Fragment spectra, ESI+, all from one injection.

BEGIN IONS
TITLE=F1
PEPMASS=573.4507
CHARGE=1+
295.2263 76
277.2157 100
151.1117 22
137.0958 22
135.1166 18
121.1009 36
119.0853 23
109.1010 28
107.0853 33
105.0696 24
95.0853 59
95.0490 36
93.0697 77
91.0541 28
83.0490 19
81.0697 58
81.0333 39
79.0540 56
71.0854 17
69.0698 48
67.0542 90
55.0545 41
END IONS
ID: Level 4: C36H61O5+. Energy setting: 27.5.
Annotated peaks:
- m/z 295.2263 C18H31O3+
- m/z 277.2157 C18H29O2+
- m/z 151.1117 C10H15O+
- m/z 137.0958 C9H13O+
- m/z 135.1166 C10H15+
- m/z 121.1009 C9H13+
- m/z 119.0853 C9H11+
- m/z 109.1010 C8H13+
- m/z 107.0853 C8H11+
- m/z 105.0696 C8H9+
- m/z 95.0853 C7H11+
- m/z 95.0490 C6H7O+
- m/z 93.0697 C7H9+
- m/z 91.0541 C7H7+
- m/z 83.0490 C5H7O+
- m/z 81.0697 C6H9+
- m/z 81.0333 C5H5O+
- m/z 79.0540 C6H7+
- m/z 71.0854 C5H11+
- m/z 69.0698 C5H9+
- m/z 67.0542 C5H7+
- m/z 55.0545 C4H7+

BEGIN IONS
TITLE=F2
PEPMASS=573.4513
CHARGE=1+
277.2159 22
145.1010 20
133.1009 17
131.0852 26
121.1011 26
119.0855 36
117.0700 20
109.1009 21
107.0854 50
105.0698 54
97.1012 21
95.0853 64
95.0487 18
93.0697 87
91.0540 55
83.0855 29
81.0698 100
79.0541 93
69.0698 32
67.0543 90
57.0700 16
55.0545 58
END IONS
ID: The ion is best explained as C36H61O5+. Energy setting: 27.5.
Annotated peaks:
- m/z 277.2159 C18H29O2+
- m/z 145.1010 C11H13+
- m/z 133.1009 C10H13+
- m/z 131.0852 C10H11+
- m/z 121.1011 C9H13+
- m/z 119.0855 C9H11+
- m/z 117.0700 C9H9+
- m/z 109.1009 C8H13+
- m/z 107.0854 C8H11+
- m/z 105.0698 C8H9+
- m/z 97.1012 C7H13+
- m/z 95.0853 C7H11+
- m/z 95.0487 C6H7O+
- m/z 93.0697 C7H9+
- m/z 91.0540 C7H7+
- m/z 83.0855 C6H11+
- m/z 81.0698 C6H9+
- m/z 79.0541 C6H7+
- m/z 69.0698 C5H9+
- m/z 67.0543 C5H7+
- m/z 57.0700 C4H9+
- m/z 55.0545 C4H7+

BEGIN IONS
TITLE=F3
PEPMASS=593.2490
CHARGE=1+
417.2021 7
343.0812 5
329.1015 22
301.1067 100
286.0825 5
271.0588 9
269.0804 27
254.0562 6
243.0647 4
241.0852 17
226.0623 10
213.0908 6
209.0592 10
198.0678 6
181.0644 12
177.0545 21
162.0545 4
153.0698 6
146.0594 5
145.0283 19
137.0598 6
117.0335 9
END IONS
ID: Ion C32H37N2O9+, likely [M+H]+ of C32H36N2O9; structure open. Class: Stilbenes. Energy setting: 27.5.
Annotated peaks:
- m/z 417.2021 C22H29N2O6+
- m/z 343.0812 C18H15O7+
- m/z 329.1015 C18H17O6+
- m/z 301.1067 C17H17O5+
- m/z 271.0588 C15H11O5+
- m/z 269.0804 C16H13O4+
- m/z 243.0647 C14H11O4+
- m/z 241.0852 C15H13O3+
- m/z 213.0908 C14H13O2+
- m/z 209.0592 C14H9O2+
- m/z 181.0644 C13H9O+
- m/z 177.0545 C10H9O3+
- m/z 162.0545 C9H8NO2+
- m/z 153.0698 C12H9+
- m/z 146.0594 C9H8NO+
- m/z 145.0283 C9H5O2+
- m/z 137.0598 C8H9O2+
- m/z 117.0335 C8H5O+

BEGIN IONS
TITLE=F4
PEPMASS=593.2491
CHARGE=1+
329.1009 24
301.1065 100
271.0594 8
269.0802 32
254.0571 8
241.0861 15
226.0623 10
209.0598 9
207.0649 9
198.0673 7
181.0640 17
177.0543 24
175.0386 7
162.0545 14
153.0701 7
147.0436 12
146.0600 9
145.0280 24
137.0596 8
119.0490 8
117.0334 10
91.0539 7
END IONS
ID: Ion C32H37N2O9+, likely [M+H]+ of C32H36N2O9; structure open. Energy setting: 27.5.
Annotated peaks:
- m/z 329.1009 C18H17O6+
- m/z 301.1065 C17H17O5+
- m/z 271.0594 C15H11O5+
- m/z 269.0802 C16H13O4+
- m/z 241.0861 C15H13O3+
- m/z 226.0623 C14H10O3+•
- m/z 209.0598 C14H9O2+
- m/z 207.0649 C11H11O4+
- m/z 181.0640 C13H9O+
- m/z 177.0543 C10H9O3+
- m/z 175.0386 C10H7O3+
- m/z 162.0545 C9H8NO2+
- m/z 153.0701 C12H9+
- m/z 147.0436 C9H7O2+
- m/z 146.0600 C9H8NO+
- m/z 145.0280 C9H5O2+
- m/z 137.0596 C8H9O2+
- m/z 119.0490 C8H7O+
- m/z 117.0334 C8H5O+
- m/z 91.0539 C7H7+

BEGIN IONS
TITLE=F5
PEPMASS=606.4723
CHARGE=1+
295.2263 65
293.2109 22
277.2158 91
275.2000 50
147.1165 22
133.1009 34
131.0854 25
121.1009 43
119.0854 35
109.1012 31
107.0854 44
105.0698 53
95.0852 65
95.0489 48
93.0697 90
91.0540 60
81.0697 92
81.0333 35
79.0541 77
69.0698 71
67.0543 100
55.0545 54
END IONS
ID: The ion is C36H64NO6+. Energy setting: 27.5.
Annotated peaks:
- m/z 295.2263 C18H31O3+
- m/z 293.2109 C18H29O3+
- m/z 277.2158 C18H29O2+
- m/z 275.2000 C18H27O2+
- m/z 147.1165 C11H15+
- m/z 133.1009 C10H13+
- m/z 131.0854 C10H11+
- m/z 121.1009 C9H13+
- m/z 119.0854 C9H11+
- m/z 109.1012 C8H13+
- m/z 107.0854 C8H11+
- m/z 105.0698 C8H9+
- m/z 95.0852 C7H11+
- m/z 95.0489 C6H7O+
- m/z 93.0697 C7H9+
- m/z 91.0540 C7H7+
- m/z 81.0697 C6H9+
- m/z 81.0333 C5H5O+
- m/z 79.0541 C6H7+
- m/z 69.0698 C5H9+
- m/z 67.0543 C5H7+
- m/z 55.0545 C4H7+

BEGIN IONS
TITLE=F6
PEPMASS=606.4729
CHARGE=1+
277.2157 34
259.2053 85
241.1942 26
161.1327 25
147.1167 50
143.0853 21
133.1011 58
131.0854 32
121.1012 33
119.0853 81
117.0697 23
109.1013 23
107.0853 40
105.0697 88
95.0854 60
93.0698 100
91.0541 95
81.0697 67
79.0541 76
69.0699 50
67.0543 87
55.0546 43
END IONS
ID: Ion C36H64NO6+, likely [M+NH4]+ of C36H60O6; structure open. Energy setting: 27.5.
Annotated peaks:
- m/z 277.2157 C18H29O2+
- m/z 259.2053 C18H27O+
- m/z 241.1942 C18H25+
- m/z 161.1327 C12H17+
- m/z 147.1167 C11H15+
- m/z 143.0853 C11H11+
- m/z 133.1011 C10H13+
- m/z 131.0854 C10H11+
- m/z 121.1012 C9H13+
- m/z 119.0853 C9H11+
- m/z 117.0697 C9H9+
- m/z 109.1013 C8H13+
- m/z 107.0853 C8H11+
- m/z 105.0697 C8H9+
- m/z 95.0854 C7H11+
- m/z 93.0698 C7H9+
- m/z 91.0541 C7H7+
- m/z 81.0697 C6H9+
- m/z 79.0541 C6H7+
- m/z 69.0699 C5H9+
- m/z 67.0543 C5H7+
- m/z 55.0546 C4H7+

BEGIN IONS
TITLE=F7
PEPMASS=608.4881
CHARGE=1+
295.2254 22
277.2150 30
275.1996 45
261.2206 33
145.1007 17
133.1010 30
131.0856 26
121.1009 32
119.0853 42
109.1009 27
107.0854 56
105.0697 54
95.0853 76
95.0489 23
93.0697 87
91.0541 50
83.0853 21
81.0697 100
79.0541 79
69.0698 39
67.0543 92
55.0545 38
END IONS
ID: Ion C36H66NO6+, likely [M+NH4]+ of C36H62O6; structure open. Energy setting: 27.5.
Annotated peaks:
- m/z 295.2254 C18H31O3+
- m/z 277.2150 C18H29O2+
- m/z 275.1996 C18H27O2+
- m/z 261.2206 C18H29O+
- m/z 145.1007 C11H13+
- m/z 133.1010 C10H13+
- m/z 131.0856 C10H11+
- m/z 121.1009 C9H13+
- m/z 119.0853 C9H11+
- m/z 109.1009 C8H13+
- m/z 107.0854 C8H11+
- m/z 105.0697 C8H9+
- m/z 95.0853 C7H11+
- m/z 95.0489 C6H7O+
- m/z 93.0697 C7H9+
- m/z 91.0541 C7H7+
- m/z 83.0853 C6H11+
- m/z 81.0697 C6H9+
- m/z 79.0541 C6H7+
- m/z 69.0698 C5H9+
- m/z 67.0543 C5H7+
- m/z 55.0545 C4H7+

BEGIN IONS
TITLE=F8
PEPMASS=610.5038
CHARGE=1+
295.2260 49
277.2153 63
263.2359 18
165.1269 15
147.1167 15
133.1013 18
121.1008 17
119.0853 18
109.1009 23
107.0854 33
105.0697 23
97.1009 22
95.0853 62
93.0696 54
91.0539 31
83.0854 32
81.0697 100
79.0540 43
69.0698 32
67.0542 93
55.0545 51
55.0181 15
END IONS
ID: Formula C36H64O6 ([M+NH4]+), rings plus double bonds: 5. No structure assigned. Energy setting: 27.5.
Annotated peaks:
- m/z 295.2260 C18H31O3+
- m/z 277.2153 C18H29O2+
- m/z 263.2359 C18H31O+
- m/z 165.1269 C11H17O+
- m/z 147.1167 C11H15+
- m/z 133.1013 C10H13+
- m/z 121.1008 C9H13+
- m/z 119.0853 C9H11+
- m/z 109.1009 C8H13+
- m/z 107.0854 C8H11+
- m/z 105.0697 C8H9+
- m/z 97.1009 C7H13+
- m/z 95.0853 C7H11+
- m/z 93.0696 C7H9+
- m/z 91.0539 C7H7+
- m/z 83.0854 C6H11+
- m/z 81.0697 C6H9+
- m/z 79.0540 C6H7+
- m/z 69.0698 C5H9+
- m/z 67.0542 C5H7+
- m/z 55.0545 C4H7+
- m/z 55.0181 C3H3O+

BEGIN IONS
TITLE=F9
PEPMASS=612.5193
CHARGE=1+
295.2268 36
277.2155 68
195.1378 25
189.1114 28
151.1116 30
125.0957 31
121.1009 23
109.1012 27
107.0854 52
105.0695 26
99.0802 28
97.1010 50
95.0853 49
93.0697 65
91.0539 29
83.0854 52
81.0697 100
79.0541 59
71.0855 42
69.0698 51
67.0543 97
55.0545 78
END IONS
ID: Formula C36H66O6 ([M+NH4]+), rings plus double bonds: 4. No structure assigned. Energy setting: 27.5.
Annotated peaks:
- m/z 295.2268 C18H31O3+
- m/z 277.2155 C18H29O2+
- m/z 195.1378 C12H19O2+
- m/z 189.1114 C9H17O4+
- m/z 151.1116 C10H15O+
- m/z 125.0957 C8H13O+
- m/z 121.1009 C9H13+
- m/z 109.1012 C8H13+
- m/z 107.0854 C8H11+
- m/z 105.0695 C8H9+
- m/z 99.0802 C6H11O+
- m/z 97.1010 C7H13+
- m/z 95.0853 C7H11+
- m/z 93.0697 C7H9+
- m/z 91.0539 C7H7+
- m/z 83.0854 C6H11+
- m/z 81.0697 C6H9+
- m/z 79.0541 C6H7+
- m/z 71.0855 C5H11+
- m/z 69.0698 C5H9+
- m/z 67.0543 C5H7+
- m/z 55.0545 C4H7+

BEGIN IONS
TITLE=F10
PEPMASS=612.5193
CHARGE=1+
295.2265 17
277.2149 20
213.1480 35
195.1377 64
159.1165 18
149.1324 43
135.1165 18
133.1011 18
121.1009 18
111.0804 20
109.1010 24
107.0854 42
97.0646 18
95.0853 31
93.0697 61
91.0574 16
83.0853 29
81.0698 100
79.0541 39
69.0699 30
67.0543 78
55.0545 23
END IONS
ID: Best formula C36H66O6 as [M+NH4]+; not identified further. Energy setting: 27.5.
Annotated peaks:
- m/z 295.2265 C18H31O3+
- m/z 277.2149 C18H29O2+
- m/z 213.1480 C12H21O3+
- m/z 195.1377 C12H19O2+
- m/z 159.1165 C12H15+
- m/z 149.1324 C11H17+
- m/z 135.1165 C10H15+
- m/z 133.1011 C10H13+
- m/z 121.1009 C9H13+
- m/z 111.0804 C7H11O+
- m/z 109.1010 C8H13+
- m/z 107.0854 C8H11+
- m/z 97.0646 C6H9O+
- m/z 95.0853 C7H11+
- m/z 93.0697 C7H9+
- m/z 83.0853 C6H11+
- m/z 81.0698 C6H9+
- m/z 79.0541 C6H7+
- m/z 69.0699 C5H9+
- m/z 67.0543 C5H7+
- m/z 55.0545 C4H7+

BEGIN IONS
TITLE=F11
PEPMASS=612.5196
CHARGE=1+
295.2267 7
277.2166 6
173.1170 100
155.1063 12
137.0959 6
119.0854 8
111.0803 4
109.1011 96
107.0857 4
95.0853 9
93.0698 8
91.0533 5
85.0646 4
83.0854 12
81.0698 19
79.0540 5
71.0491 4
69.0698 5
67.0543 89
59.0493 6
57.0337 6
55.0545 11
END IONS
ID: Level 4: C36H66O6 | [M+NH4]+. Energy setting: 27.5.
Annotated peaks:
- m/z 295.2267 C18H31O3+
- m/z 277.2166 C18H29O2+
- m/z 173.1170 C9H17O3+
- m/z 155.1063 C9H15O2+
- m/z 137.0959 C9H13O+
- m/z 119.0854 C9H11+
- m/z 111.0803 C7H11O+
- m/z 109.1011 C8H13+
- m/z 107.0857 C8H11+
- m/z 95.0853 C7H11+
- m/z 93.0698 C7H9+
- m/z 91.0533 C7H7+
- m/z 85.0646 C5H9O+
- m/z 83.0854 C6H11+
- m/z 81.0698 C6H9+
- m/z 79.0540 C6H7+
- m/z 71.0491 C4H7O+
- m/z 69.0698 C5H9+
- m/z 67.0543 C5H7+
- m/z 59.0493 C3H7O+
- m/z 57.0337 C3H5O+
- m/z 55.0545 C4H7+

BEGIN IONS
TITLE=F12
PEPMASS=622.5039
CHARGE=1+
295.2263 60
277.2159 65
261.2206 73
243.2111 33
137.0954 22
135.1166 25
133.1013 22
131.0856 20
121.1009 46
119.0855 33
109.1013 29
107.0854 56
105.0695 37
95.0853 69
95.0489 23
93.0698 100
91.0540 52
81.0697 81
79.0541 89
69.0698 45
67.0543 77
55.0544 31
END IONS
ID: Ion C37H68NO6+, likely [M+NH4]+ of C37H64O6; structure open. Energy setting: 27.5.
Annotated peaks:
- m/z 295.2263 C18H31O3+
- m/z 277.2159 C18H29O2+
- m/z 261.2206 C18H29O+
- m/z 243.2111 C18H27+
- m/z 137.0954 C9H13O+
- m/z 135.1166 C10H15+
- m/z 133.1013 C10H13+
- m/z 131.0856 C10H11+
- m/z 121.1009 C9H13+
- m/z 119.0855 C9H11+
- m/z 109.1013 C8H13+
- m/z 107.0854 C8H11+
- m/z 105.0695 C8H9+
- m/z 95.0853 C7H11+
- m/z 95.0489 C6H7O+
- m/z 93.0698 C7H9+
- m/z 91.0540 C7H7+
- m/z 81.0697 C6H9+
- m/z 79.0541 C6H7+
- m/z 69.0698 C5H9+
- m/z 67.0543 C5H7+
- m/z 55.0544 C4H7+
Chance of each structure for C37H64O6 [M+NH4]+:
- Chamuvarinin, CCCCCCC1CCCC(C2CCC(C3CCC(C(O)CCCCCCCCCCCCC4=CC(C)OC4=O)O3)O2)O1 10%
- CCCCCCCCCCC(O)C1CCC(C2CCC(C3CCC(CCCCCCCCCC4=CC(C)OC4=O)O3)O2)O1 4%
- other 86%

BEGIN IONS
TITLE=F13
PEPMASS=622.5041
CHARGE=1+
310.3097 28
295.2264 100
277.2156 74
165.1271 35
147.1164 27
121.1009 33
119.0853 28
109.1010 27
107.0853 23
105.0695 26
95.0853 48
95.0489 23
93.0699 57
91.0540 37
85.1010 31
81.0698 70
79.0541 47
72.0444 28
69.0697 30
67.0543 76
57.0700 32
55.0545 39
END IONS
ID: The ion is C37H68NO6+. Energy setting: 27.5.
Annotated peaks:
- m/z 310.3097 C20H40NO+
- m/z 295.2264 C18H31O3+
- m/z 277.2156 C18H29O2+
- m/z 165.1271 C11H17O+
- m/z 147.1164 C11H15+
- m/z 121.1009 C9H13+
- m/z 119.0853 C9H11+
- m/z 109.1010 C8H13+
- m/z 107.0853 C8H11+
- m/z 105.0695 C8H9+
- m/z 95.0853 C7H11+
- m/z 95.0489 C6H7O+
- m/z 93.0699 C7H9+
- m/z 91.0540 C7H7+
- m/z 85.1010 C6H13+
- m/z 81.0698 C6H9+
- m/z 79.0541 C6H7+
- m/z 69.0697 C5H9+
- m/z 67.0543 C5H7+
- m/z 57.0700 C4H9+
- m/z 55.0545 C4H7+

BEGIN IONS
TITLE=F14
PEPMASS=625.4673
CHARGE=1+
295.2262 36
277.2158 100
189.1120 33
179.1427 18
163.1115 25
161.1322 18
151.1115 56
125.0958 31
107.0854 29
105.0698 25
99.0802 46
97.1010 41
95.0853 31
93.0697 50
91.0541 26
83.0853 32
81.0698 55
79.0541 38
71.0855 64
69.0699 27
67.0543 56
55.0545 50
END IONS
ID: The ion is C36H65O8+. Energy setting: 27.5.
Annotated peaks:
- m/z 295.2262 C18H31O3+
- m/z 277.2158 C18H29O2+
- m/z 189.1120 C9H17O4+
- m/z 179.1427 C12H19O+
- m/z 163.1115 C11H15O+
- m/z 161.1322 C12H17+
- m/z 151.1115 C10H15O+
- m/z 125.0958 C8H13O+
- m/z 107.0854 C8H11+
- m/z 105.0698 C8H9+
- m/z 99.0802 C6H11O+
- m/z 97.1010 C7H13+
- m/z 95.0853 C7H11+
- m/z 93.0697 C7H9+
- m/z 91.0541 C7H7+
- m/z 83.0853 C6H11+
- m/z 81.0698 C6H9+
- m/z 79.0541 C6H7+
- m/z 71.0855 C5H11+
- m/z 69.0699 C5H9+
- m/z 67.0543 C5H7+
- m/z 55.0545 C4H7+

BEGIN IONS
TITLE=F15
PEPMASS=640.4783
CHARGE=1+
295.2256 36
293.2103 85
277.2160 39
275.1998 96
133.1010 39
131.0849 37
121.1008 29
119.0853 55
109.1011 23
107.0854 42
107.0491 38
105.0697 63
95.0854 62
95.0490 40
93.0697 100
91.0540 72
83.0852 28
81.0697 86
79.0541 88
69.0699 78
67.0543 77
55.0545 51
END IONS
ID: Ion C36H66NO8+, likely [M+NH4]+ of C36H62O8; structure open. Energy setting: 27.5.
Annotated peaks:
- m/z 295.2256 C18H31O3+
- m/z 293.2103 C18H29O3+
- m/z 277.2160 C18H29O2+
- m/z 275.1998 C18H27O2+
- m/z 133.1010 C10H13+
- m/z 131.0849 C10H11+
- m/z 121.1008 C9H13+
- m/z 119.0853 C9H11+
- m/z 109.1011 C8H13+
- m/z 107.0854 C8H11+
- m/z 107.0491 C7H7O+
- m/z 105.0697 C8H9+
- m/z 95.0854 C7H11+
- m/z 95.0490 C6H7O+
- m/z 93.0697 C7H9+
- m/z 91.0540 C7H7+
- m/z 83.0852 C6H11+
- m/z 81.0697 C6H9+
- m/z 79.0541 C6H7+
- m/z 69.0699 C5H9+
- m/z 67.0543 C5H7+
- m/z 55.0545 C4H7+

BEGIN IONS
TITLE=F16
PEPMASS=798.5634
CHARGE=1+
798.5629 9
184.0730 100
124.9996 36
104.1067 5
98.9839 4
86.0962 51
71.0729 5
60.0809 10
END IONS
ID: [M+H]+ of PC 36:4;O, C44H80NO9P. Energy setting: 27.5.
Annotated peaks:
- m/z 798.5629 precursor
- m/z 184.0730 C5H15NO4P+
- m/z 124.9996 C2H6O4P+
- m/z 104.1067 C5H14NO+
- m/z 98.9839 H4O4P+
- m/z 86.0962 C5H12N+
- m/z 60.0809 C3H10N+

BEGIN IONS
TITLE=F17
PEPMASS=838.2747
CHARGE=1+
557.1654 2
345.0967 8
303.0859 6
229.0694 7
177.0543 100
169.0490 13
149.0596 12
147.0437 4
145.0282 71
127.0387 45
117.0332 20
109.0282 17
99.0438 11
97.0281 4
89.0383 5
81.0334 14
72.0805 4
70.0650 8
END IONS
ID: [M+NH4]+ of C38H44O20: Smiglaside C (Not validated), COc1cc(C=CC(=O)OCC2OC(CO)(OC3OC(COC(C)=O)C(OC(C)=O)C(O)C3OC(C)=O)C(OC(=O)C=Cc3ccc(O)c(OC)c3)C2O)ccc1O, or an isomer much like it. Class: Carboxylic acids and derivatives. Energy setting: 27.5.
Annotated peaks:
- m/z 345.0967 C18H17O7+
- m/z 303.0859 C16H15O6+
- m/z 229.0694 C10H13O6+
- m/z 177.0543 C10H9O3+
- m/z 169.0490 C8H9O4+
- m/z 149.0596 C9H9O2+
- m/z 145.0282 C9H5O2+
- m/z 127.0387 C6H7O3+
- m/z 117.0332 C8H5O+
- m/z 109.0282 C6H5O2+
- m/z 99.0438 C5H7O2+
- m/z 97.0281 C5H5O2+
- m/z 89.0383 C7H5+
- m/z 81.0334 C5H5O+
Chance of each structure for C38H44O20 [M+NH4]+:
- Smiglaside C (Not validated), COc1cc(C=CC(=O)OCC2OC(CO)(OC3OC(COC(C)=O)C(OC(C)=O)C(O)C3OC(C)=O)C(OC(=O)C=Cc3ccc(O)c(OC)c3)C2O)ccc1O 32%
- COc1cc(C=CC(=O)OCC2OC(COC(C)=O)(OC3OC(COC(C)=O)C(O)C(O)C3O)C(OC(=O)C=Cc3ccc(O)c(OC)c3)C2OC(C)=O)ccc1O 3%
- other 65%

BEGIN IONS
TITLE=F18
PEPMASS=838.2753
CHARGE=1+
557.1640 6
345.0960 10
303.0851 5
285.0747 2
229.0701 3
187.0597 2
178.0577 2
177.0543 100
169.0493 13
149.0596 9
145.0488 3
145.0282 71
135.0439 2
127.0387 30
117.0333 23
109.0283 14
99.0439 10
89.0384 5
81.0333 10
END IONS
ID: [M+NH4]+ of C38H44O20: Smiglaside C (Not validated), COc1cc(C=CC(=O)OCC2OC(CO)(OC3OC(COC(C)=O)C(OC(C)=O)C(O)C3OC(C)=O)C(OC(=O)C=Cc3ccc(O)c(OC)c3)C2O)ccc1O, or an isomer much like it. Energy setting: 27.5.
Annotated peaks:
- m/z 557.1640 C28H29O12+
- m/z 345.0960 C18H17O7+
- m/z 303.0851 C16H15O6+
- m/z 177.0543 C10H9O3+
- m/z 169.0493 C8H9O4+
- m/z 149.0596 C9H9O2+
- m/z 145.0282 C9H5O2+
- m/z 127.0387 C6H7O3+
- m/z 117.0333 C8H5O+
- m/z 109.0283 C6H5O2+
- m/z 99.0439 C5H7O2+
- m/z 89.0384 C7H5+
- m/z 81.0333 C5H5O+
Chance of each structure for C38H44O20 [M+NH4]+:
- Smiglaside C (Not validated), COc1cc(C=CC(=O)OCC2OC(CO)(OC3OC(COC(C)=O)C(OC(C)=O)C(O)C3OC(C)=O)C(OC(=O)C=Cc3ccc(O)c(OC)c3)C2O)ccc1O 33%
- COc1cc(C=CC(=O)OCC2OC(COC(C)=O)(OC3OC(COC(C)=O)C(O)C(O)C3O)C(OC(=O)C=Cc3ccc(O)c(OC)c3)C2OC(C)=O)ccc1O 3%
- other 64%

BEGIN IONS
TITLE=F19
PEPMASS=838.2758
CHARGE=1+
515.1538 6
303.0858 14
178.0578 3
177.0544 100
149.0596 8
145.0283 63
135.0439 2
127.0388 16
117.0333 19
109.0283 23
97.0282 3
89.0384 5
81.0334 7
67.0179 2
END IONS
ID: [M+NH4]+ of C38H44O20: Smiglaside C (Not validated), COc1cc(C=CC(=O)OCC2OC(CO)(OC3OC(COC(C)=O)C(OC(C)=O)C(O)C3OC(C)=O)C(OC(=O)C=Cc3ccc(O)c(OC)c3)C2O)ccc1O, or an isomer much like it. Class: Carboxylic acids and derivatives. Energy setting: 27.5.
Annotated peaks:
- m/z 515.1538 C26H27O11+
- m/z 303.0858 C16H15O6+
- m/z 177.0544 C10H9O3+
- m/z 149.0596 C9H9O2+
- m/z 145.0283 C9H5O2+
- m/z 127.0388 C6H7O3+
- m/z 117.0333 C8H5O+
- m/z 109.0283 C6H5O2+
- m/z 89.0384 C7H5+
- m/z 81.0334 C5H5O+
Chance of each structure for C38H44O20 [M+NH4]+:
- Smiglaside C (Not validated), COc1cc(C=CC(=O)OCC2OC(CO)(OC3OC(COC(C)=O)C(OC(C)=O)C(O)C3OC(C)=O)C(OC(=O)C=Cc3ccc(O)c(OC)c3)C2O)ccc1O 34%
- COc1cc(C=CC(=O)OCC2OC(COC(C)=O)(OC3OC(COC(C)=O)C(O)C(O)C3O)C(OC(=O)C=Cc3ccc(O)c(OC)c3)C2OC(C)=O)ccc1O 3%
- other 63%

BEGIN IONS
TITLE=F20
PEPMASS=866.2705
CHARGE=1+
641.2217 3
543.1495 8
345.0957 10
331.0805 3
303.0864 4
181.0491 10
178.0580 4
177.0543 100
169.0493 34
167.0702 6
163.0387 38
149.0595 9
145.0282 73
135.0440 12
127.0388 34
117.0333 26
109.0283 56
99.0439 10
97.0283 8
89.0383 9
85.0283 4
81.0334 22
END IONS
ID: Ion C39H48NO21+, likely [M+NH4]+ of C39H44O21; structure open. Class: Carboxylic acids and derivatives. Energy setting: 27.5.
Annotated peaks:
- m/z 543.1495 C27H27O12+
- m/z 345.0957 C18H17O7+
- m/z 303.0864 C16H15O6+
- m/z 181.0491 C9H9O4+
- m/z 177.0543 C10H9O3+
- m/z 169.0493 C8H9O4+
- m/z 167.0702 C9H11O3+
- m/z 163.0387 C9H7O3+
- m/z 149.0595 C9H9O2+
- m/z 145.0282 C9H5O2+
- m/z 135.0440 C8H7O2+
- m/z 127.0388 C6H7O3+
- m/z 117.0333 C8H5O+
- m/z 109.0283 C6H5O2+
- m/z 99.0439 C5H7O2+
- m/z 97.0283 C5H5O2+
- m/z 89.0383 C7H5+
- m/z 85.0283 C4H5O2+
- m/z 81.0334 C5H5O+
Chance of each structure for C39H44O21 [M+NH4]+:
- COc1cc(C=CC(=O)OC2C(O)C(COC(=O)C=Cc3ccc(O)c(O)c3)OC2(COC(C)=O)OC2OC(COC(C)=O)C(OC(C)=O)C(O)C2OC(C)=O)ccc1O (in silico) 9%
- COc1cc(C=CC(=O)OCC2OC(COC(C)=O)(OC3OC(COC(C)=O)C(OC(C)=O)C(O)C3OC(C)=O)C(OC(=O)C=Cc3ccc(O)c(O)c3)C2O)ccc1O (in silico) 4%
- other 87%

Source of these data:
Study organism: Zea mays
Mass spectrometer: Q Exactive
Dataset: Reference metabolome of Zea mays, several tissues, redundant spectra removed
